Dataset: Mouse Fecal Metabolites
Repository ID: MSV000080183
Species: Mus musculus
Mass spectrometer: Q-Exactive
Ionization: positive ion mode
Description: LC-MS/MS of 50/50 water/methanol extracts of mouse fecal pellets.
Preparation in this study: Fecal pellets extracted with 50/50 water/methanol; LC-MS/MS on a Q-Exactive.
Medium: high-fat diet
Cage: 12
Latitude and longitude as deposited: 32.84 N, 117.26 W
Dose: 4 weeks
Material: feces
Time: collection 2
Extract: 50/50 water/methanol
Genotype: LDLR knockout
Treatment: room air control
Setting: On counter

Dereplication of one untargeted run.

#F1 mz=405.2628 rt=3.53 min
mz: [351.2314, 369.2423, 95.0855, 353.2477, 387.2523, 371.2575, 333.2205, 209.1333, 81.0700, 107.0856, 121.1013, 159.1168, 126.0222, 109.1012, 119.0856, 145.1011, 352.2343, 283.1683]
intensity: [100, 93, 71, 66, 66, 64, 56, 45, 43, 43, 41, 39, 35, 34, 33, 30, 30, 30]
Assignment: Composition C24H37O5+; not identified further. Class: Steroids and steroid derivatives. Confidence 1.00.
Fragment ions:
- 81.0700 C6H9+
- 95.0855 C7H11+
- 107.0856 C8H11+
- 109.1012 C8H13+
- 119.0856 C9H11+
- 121.1013 C9H13+
- 145.1011 C11H13+
- 159.1168 C12H15+
- 209.1333 C16H17+
- 333.2205 C24H29O+
- 351.2314 C24H31O2+
- 369.2423 C24H33O3+
- 387.2523 C24H35O4+

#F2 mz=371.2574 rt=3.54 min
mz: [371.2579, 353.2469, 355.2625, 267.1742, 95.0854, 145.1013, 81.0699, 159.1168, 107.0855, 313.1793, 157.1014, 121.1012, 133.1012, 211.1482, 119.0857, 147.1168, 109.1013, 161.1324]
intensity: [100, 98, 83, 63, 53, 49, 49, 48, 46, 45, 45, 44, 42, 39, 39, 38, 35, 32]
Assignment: Composition C24H35O3+; not identified further. Class: Steroids and steroid derivatives. Confidence 0.98. May be an in-source fragment of F1.
Fragment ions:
- 81.0699 C6H9+
- 95.0854 C7H11+
- 107.0855 C8H11+
- 109.1013 C8H13+
- 119.0857 C9H11+
- 121.1012 C9H13+
- 133.1012 C10H13+
- 145.1013 C11H13+
- 147.1168 C11H15+
- 157.1014 C12H13+
- 159.1168 C12H15+
- 161.1324 C12H17+
- 211.1482 C16H19+
- 267.1742 C19H23O+
- 313.1793 C20H25O3+
- 353.2469 C24H33O2+
- 371.2579 precursor

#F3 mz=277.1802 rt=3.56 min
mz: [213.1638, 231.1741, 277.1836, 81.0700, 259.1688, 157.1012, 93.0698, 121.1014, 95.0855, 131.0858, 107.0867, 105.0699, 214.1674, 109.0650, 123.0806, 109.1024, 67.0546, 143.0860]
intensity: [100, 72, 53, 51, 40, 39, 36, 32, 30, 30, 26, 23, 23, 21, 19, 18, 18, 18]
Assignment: Level 3: related to the [M+H-H2O]+ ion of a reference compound, C=C1CCC2C(C)(C(=O)O)CCCC2(C)C1CCC(=CCO)CO, with -C3H6 (-42.0470 Da). Ion formula C17H25O3+. The scaffold is a hypothesis.
Fragment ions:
- 67.0546 C5H7+
- 81.0700 C6H9+
- 93.0698 C7H9+
- 95.0855 C7H11+
- 105.0699 C8H9+
- 109.0650 C7H9O+
- 121.1014 C9H13+
- 123.0806 C8H11O+
- 131.0858 C10H11+
- 143.0860 C11H11+
- 157.1012 C12H13+
- 213.1638 C16H21+
- 231.1741 C16H23O+
- 259.1688 C17H23O2+

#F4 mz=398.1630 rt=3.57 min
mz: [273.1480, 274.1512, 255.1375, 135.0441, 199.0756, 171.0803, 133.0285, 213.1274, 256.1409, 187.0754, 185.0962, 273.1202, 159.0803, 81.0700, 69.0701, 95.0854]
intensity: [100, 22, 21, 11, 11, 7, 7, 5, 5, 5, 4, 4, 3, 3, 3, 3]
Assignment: Composition C19H28NO6S+; not identified further. Confidence 0.91.
Fragment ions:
- 133.0285 C8H5O2+
- 135.0441 C8H7O2+
- 171.0803 C12H11O+
- 185.0962 C13H13O+
- 187.0754 C12H11O2+
- 199.0756 C13H11O2+
- 213.1274 C15H17O+
- 255.1375 C17H19O2+
- 273.1480 C17H21O3+

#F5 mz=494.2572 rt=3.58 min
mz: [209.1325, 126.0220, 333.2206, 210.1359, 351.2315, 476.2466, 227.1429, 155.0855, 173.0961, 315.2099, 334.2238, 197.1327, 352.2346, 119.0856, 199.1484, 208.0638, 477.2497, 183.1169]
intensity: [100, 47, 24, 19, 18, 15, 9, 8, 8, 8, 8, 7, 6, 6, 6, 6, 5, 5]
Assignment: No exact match. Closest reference: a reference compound, CC(CCC(=O)NCCS(=O)(=O)O)C1CCC2C3C=CC4CC(=O)CCC4(C)C3CC(O)C12C ([M+H]+ 496.2727), shifted by -2.0157 (-H2). Likely C26H39NO6S, observed as [M+H]+. The scaffold is a hypothesis.
Fragment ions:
- 119.0856 C9H11+
- 126.0220 C2H8NO3S+
- 155.0855 C12H11+
- 173.0961 C12H13O+
- 183.1169 C14H15+
- 197.1327 C15H17+
- 199.1484 C15H19+
- 208.0638 C7H14NO4S+
- 209.1325 C16H17+
- 227.1429 C16H19O+
- 315.2099 C24H27+
- 333.2206 C24H29O+
- 351.2315 C24H31O2+
- 476.2466 C26H38NO5S+

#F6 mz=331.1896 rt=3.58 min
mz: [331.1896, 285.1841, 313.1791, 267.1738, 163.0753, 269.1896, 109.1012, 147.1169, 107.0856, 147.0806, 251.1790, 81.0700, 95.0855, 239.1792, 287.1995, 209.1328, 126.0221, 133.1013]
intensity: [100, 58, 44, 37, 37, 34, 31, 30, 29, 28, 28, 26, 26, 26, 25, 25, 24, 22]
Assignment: Composition C20H27O4+; not identified further. Confidence 0.99.
Fragment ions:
- 81.0700 C6H9+
- 95.0855 C7H11+
- 107.0856 C8H11+
- 109.1012 C8H13+
- 133.1013 C10H13+
- 147.0806 C10H11O+
- 147.1169 C11H15+
- 163.0753 C10H11O2+
- 209.1328 C16H17+
- 239.1792 C18H23+
- 251.1790 C19H23+
- 267.1738 C19H23O+
- 269.1896 C19H25O+
- 285.1841 C19H25O2+
- 287.1995 C19H27O2+
- 313.1791 C20H25O3+
- 331.1896 precursor

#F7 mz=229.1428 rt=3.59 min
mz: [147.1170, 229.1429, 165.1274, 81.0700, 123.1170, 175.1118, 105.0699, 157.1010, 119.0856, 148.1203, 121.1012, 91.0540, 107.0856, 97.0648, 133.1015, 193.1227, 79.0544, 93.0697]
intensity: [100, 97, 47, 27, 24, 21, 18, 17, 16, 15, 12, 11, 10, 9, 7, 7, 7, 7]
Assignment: Composition C12H21O4+; not identified further. Confidence 1.00.
Fragment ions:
- 79.0544 C6H7+
- 81.0700 C6H9+
- 91.0540 C7H7+
- 93.0697 C7H9+
- 97.0648 C6H9O+
- 105.0699 C8H9+
- 107.0856 C8H11+
- 119.0856 C9H11+
- 121.1012 C9H13+
- 123.1170 C9H15+
- 133.1015 C10H13+
- 147.1170 C11H15+
- 157.1010 C12H13+
- 165.1274 C11H17O+
- 175.1118 C12H15O+
- 193.1227 C12H17O2+
- 229.1429 precursor

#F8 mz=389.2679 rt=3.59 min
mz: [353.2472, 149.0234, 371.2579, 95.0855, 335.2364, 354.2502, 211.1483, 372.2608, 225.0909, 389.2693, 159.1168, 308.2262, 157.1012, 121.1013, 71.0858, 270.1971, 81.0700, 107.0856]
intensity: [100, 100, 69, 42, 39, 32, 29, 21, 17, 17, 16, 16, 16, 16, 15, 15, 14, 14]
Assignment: Composition C24H37O4+; not identified further. Class: Steroids and steroid derivatives. Confidence 1.00.
Fragment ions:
- 71.0858 C5H11+
- 81.0700 C6H9+
- 95.0855 C7H11+
- 107.0856 C8H11+
- 121.1013 C9H13+
- 149.0234 C8H5O3+
- 157.1012 C12H13+
- 159.1168 C12H15+
- 211.1483 C16H19+
- 270.1971 C19H26O+•
- 335.2364 C24H31O+
- 353.2472 C24H33O2+
- 371.2579 C24H35O3+
- 389.2693 precursor

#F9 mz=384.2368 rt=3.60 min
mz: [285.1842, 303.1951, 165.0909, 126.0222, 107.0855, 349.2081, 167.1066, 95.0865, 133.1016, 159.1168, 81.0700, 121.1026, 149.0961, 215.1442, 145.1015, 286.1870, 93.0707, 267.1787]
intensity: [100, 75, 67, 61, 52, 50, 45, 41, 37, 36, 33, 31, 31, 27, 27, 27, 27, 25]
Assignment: Composition C20H34NO6+; not identified further. Confidence 0.92.
Fragment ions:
- 81.0700 C6H9+
- 93.0707 C7H9+
- 95.0865 C7H11+
- 107.0855 C8H11+
- 133.1016 C10H13+
- 145.1015 C11H13+
- 149.0961 C10H13O+
- 159.1168 C12H15+
- 165.0909 C10H13O2+
- 167.1066 C10H15O2+
- 267.1787 C12H27O6+
- 285.1842 C19H25O2+
- 303.1951 C19H27O3+

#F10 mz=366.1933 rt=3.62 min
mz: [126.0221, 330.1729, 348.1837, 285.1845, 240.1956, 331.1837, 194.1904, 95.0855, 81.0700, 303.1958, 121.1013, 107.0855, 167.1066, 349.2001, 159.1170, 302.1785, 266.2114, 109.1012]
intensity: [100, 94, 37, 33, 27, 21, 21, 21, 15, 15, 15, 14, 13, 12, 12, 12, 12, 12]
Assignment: Likely formula C16H31NO6S ([M+H]+, ion C16H32NO6S+). Confidence 0.98.
Fragment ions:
- 81.0700 C6H9+
- 95.0855 C7H11+
- 107.0855 C8H11+
- 109.1012 C8H13+
- 121.1013 C9H13+
- 126.0221 C2H8NO3S+
- 159.1170 C12H15+
- 167.1066 C10H15O2+
- 194.1904 C13H24N+
- 240.1956 C14H26NO2+
- 266.2114 C16H28NO2+
- 302.1785 C15H28NO3S+
- 330.1729 C16H28NO4S+
- 348.1837 C16H30NO5S+
Candidates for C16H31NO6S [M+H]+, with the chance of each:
- O=C(O)CCCCCCCCCCCCC(=O)NCCS(=O)(=O)O (in silico): 0.18
- none of these: 0.82

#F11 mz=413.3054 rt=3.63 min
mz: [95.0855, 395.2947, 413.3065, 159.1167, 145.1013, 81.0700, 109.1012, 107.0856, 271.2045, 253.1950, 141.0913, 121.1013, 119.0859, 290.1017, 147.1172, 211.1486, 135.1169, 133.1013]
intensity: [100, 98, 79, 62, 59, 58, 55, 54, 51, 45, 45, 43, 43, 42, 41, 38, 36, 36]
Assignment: Level 3: related to the [M+H-H2O]+ ion of 9-acetyl-17-hydroxy-10,14-dimethyl-20-oxahexacyclo[11.9.0.0<2,10>.0<4,9>.0<14, 19>.0<19,21>]docosane, CC(=O)C12CCCCC1CC1C3CC4OC45CC(O)CCC5(C)C3CCC12C, with +C2H4O (+44.0262 Da). Ion formula C27H41O3+. The formula is firmer than the structure.
Fragment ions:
- 81.0700 C6H9+
- 95.0855 C7H11+
- 107.0856 C8H11+
- 109.1012 C8H13+
- 119.0859 C9H11+
- 121.1013 C9H13+
- 133.1013 C10H13+
- 135.1169 C10H15+
- 145.1013 C11H13+
- 147.1172 C11H15+
- 159.1167 C12H15+
- 211.1486 C16H19+
- 271.2045 C19H27O+
- 395.2947 C27H39O2+
- 413.3065 precursor

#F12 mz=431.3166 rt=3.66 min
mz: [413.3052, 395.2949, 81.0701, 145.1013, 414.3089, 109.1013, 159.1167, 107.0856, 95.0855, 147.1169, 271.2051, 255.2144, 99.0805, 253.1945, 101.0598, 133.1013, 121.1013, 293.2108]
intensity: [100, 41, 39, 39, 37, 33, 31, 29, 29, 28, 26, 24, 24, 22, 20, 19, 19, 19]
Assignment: Composition C27H43O4+; not identified further. Confidence 1.00.
Fragment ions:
- 81.0701 C6H9+
- 95.0855 C7H11+
- 99.0805 C6H11O+
- 101.0598 C5H9O2+
- 107.0856 C8H11+
- 109.1013 C8H13+
- 121.1013 C9H13+
- 133.1013 C10H13+
- 145.1013 C11H13+
- 147.1169 C11H15+
- 159.1167 C12H15+
- 253.1945 C19H25+
- 271.2051 C19H27O+
- 293.2108 C18H29O3+
- 395.2949 C27H39O2+
- 413.3052 C27H41O3+

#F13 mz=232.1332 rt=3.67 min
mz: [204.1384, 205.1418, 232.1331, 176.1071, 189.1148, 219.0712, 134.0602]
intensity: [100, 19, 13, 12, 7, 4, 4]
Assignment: Composition C14H18NO2+; not identified further. Confidence 1.00.
Fragment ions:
- 134.0602 C8H8NO+
- 176.1071 C11H14NO+
- 204.1384 C13H18NO+
- 232.1331 precursor

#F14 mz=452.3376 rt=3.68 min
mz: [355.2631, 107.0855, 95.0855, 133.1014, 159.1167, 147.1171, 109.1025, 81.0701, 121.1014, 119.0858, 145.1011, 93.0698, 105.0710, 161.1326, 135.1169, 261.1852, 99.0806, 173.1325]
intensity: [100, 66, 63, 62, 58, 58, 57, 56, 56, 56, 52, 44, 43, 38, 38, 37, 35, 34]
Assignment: Composition C26H46NO5+; not identified further. Confidence 0.96.
Fragment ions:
- 81.0701 C6H9+
- 93.0698 C7H9+
- 95.0855 C7H11+
- 99.0806 C6H11O+
- 107.0855 C8H11+
- 119.0858 C9H11+
- 121.1014 C9H13+
- 133.1014 C10H13+
- 135.1169 C10H15+
- 145.1011 C11H13+
- 147.1171 C11H15+
- 159.1167 C12H15+
- 161.1326 C12H17+
- 173.1325 C13H17+
- 261.1852 C17H25O2+
- 355.2631 C24H35O2+

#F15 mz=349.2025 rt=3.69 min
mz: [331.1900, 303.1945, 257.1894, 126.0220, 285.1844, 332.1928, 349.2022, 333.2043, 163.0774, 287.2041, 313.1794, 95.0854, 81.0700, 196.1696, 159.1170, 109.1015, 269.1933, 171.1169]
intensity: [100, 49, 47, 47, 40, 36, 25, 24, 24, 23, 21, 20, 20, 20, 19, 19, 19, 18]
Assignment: Likely formula C20H28O5 ([M+H]+, ion C20H29O5+). Confidence 0.90.
Fragment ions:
- 81.0700 C6H9+
- 95.0854 C7H11+
- 109.1015 C8H13+
- 159.1170 C12H15+
- 171.1169 C13H15+
- 257.1894 C18H25O+
- 285.1844 C19H25O2+
- 303.1945 C19H27O3+
- 313.1794 C20H25O3+
- 331.1900 C20H27O4+
- 349.2022 precursor
Candidates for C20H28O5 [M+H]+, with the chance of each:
- Gibberellin A53, C=C1CC23CC1(O)CCC2C1(C)CCCC(C)(C(=O)O)C1C3C(=O)O: 0.12
- none of these: 0.88

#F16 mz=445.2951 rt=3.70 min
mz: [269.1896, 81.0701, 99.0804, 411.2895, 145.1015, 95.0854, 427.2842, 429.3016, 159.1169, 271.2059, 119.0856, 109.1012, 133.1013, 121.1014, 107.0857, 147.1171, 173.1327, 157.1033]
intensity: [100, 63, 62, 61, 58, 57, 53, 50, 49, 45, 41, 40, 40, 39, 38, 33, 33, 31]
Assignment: Composition C27H41O5+; not identified further. Class: Steroids and steroid derivatives. Confidence 0.99.
Fragment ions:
- 81.0701 C6H9+
- 95.0854 C7H11+
- 99.0804 C6H11O+
- 107.0857 C8H11+
- 109.1012 C8H13+
- 119.0856 C9H11+
- 121.1014 C9H13+
- 133.1013 C10H13+
- 145.1015 C11H13+
- 147.1171 C11H15+
- 159.1169 C12H15+
- 173.1327 C13H17+
- 269.1896 C19H25O+
- 271.2059 C19H27O+
- 427.2842 C27H39O4+

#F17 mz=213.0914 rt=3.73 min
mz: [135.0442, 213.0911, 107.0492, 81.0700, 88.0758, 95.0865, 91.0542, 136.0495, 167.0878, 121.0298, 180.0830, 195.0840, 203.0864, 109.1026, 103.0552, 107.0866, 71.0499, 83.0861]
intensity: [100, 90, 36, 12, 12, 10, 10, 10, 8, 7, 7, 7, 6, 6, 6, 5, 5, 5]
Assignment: Composition C14H13O2+; not identified further. Confidence 1.00.
Fragment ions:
- 71.0499 C4H7O+
- 81.0700 C6H9+
- 91.0542 C7H7+
- 103.0552 C8H7+
- 107.0492 C7H7O+
- 135.0442 C8H7O2+
- 213.0911 precursor

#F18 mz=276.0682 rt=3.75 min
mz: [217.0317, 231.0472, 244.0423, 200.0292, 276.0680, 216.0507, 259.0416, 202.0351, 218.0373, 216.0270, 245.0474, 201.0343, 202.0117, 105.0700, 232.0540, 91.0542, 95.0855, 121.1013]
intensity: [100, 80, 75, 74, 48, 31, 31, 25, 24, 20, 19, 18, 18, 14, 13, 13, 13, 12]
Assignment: Composition C14H14NO3S+; not identified further. Confidence 0.90.
Fragment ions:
- 91.0542 C7H7+
- 105.0700 C8H9+
- 200.0292 C12H8OS+•
- 217.0317 C12H9O2S+
- 231.0472 C13H11O2S+
- 232.0540 C13H12O2S+•
- 244.0423 C13H10NO2S+
- 259.0416 C14H11O3S+
- 276.0680 precursor

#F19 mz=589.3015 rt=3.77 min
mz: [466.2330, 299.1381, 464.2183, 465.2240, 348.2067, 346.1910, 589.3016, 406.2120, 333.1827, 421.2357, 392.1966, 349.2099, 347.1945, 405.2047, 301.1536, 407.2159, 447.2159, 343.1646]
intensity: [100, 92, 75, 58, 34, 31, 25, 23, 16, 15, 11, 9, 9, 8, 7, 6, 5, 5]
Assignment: Likely formula C33H40N4O6 ([M+H]+, ion C33H41N4O6+). Class: Tetrapyrroles and derivatives. Confidence 0.97.
Fragment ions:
- 299.1381 C17H19N2O3+
- 301.1536 C17H21N2O3+
- 333.1827 C18H25N2O4+
- 343.1646 C19H23N2O4+
- 346.1910 C22H24N3O+
- 348.2067 C22H26N3O+
- 392.1966 C23H26N3O3+
- 406.2120 C24H28N3O3+
- 447.2159 C28H31O5+
- 464.2183 C26H30N3O5+
- 465.2240 C26H31N3O5+•
- 466.2330 C26H32N3O5+
- 589.3016 precursor

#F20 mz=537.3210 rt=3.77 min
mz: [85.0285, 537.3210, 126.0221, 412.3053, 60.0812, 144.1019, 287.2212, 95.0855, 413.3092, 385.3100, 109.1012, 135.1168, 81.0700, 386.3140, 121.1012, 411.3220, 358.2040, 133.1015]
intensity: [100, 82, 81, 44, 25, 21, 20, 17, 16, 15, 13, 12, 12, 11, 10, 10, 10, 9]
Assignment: Likely formula C25H48N2O8S ([M+H]+, ion C25H49N2O8S+). Class: Fatty Acyls. Confidence 0.96.
Fragment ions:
- 60.0812 C3H10N+
- 81.0700 C6H9+
- 85.0285 C4H5O2+
- 95.0855 C7H11+
- 109.1012 C8H13+
- 121.1012 C9H13+
- 126.0221 C2H8NO3S+
- 133.1015 C10H13+
- 135.1168 C10H15+
- 144.1019 C7H14NO2+
- 287.2212 C16H31O4+
- 358.2040 C18H32NO4S+
- 411.3220 C23H43N2O4+
- 412.3053 C23H42NO5+
- 537.3210 precursor
Candidates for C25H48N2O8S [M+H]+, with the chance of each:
- C[N+](C)(C)CC(CC(=O)[O-])OC(=O)CCCCCCCCCCCCCCC(=O)NCCS(=O)(=O)O (in silico): 0.21
- none of these: 0.79
